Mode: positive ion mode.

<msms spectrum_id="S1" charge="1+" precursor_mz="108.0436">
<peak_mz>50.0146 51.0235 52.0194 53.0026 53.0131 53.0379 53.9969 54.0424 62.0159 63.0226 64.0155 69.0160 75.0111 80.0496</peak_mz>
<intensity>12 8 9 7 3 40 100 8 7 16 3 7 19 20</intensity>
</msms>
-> The ion is C6H6NO+. Retention 22 s.
Assigned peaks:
  51.0235 C4H3+
  52.0194 C3H2N+
  53.0026 C3HO+
  53.0379 C4H5+
  53.9969 C2NO+
  63.0226 C5H3+
  80.0496 C5H6N+

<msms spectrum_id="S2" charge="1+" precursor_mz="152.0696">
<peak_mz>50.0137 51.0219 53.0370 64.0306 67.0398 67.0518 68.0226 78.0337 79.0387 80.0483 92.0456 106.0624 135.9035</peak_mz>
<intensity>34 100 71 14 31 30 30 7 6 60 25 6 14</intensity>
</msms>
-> Likely formula C8H9NO2 ([M+H]+, ion C8H10NO2+). Retention 29 s.
Chance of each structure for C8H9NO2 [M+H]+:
  6-methyl-1,3-dihydrofuro[3,4-c]pyridin-7-ol, Cc1ncc2c(c1O)COC2: 11%
  other: 89%
Assigned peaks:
  51.0219 C4H3+
  53.0370 C4H5+
  78.0337 C5H4N+
  80.0483 C5H6N+

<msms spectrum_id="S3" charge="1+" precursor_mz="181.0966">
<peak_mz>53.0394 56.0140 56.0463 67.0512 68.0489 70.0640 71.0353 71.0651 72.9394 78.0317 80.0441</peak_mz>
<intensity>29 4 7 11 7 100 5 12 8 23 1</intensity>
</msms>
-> The ion is C9H13N2O2+. Retention 35 s.
Assigned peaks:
  53.0394 C4H5+
  56.0140 C2H2NO+
  68.0489 C4H6N+
  70.0640 C4H8N+

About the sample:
Species: Antarctic bacteria
Mass spectrometer: Agilent QTOF
Sample: medium: YES
Study: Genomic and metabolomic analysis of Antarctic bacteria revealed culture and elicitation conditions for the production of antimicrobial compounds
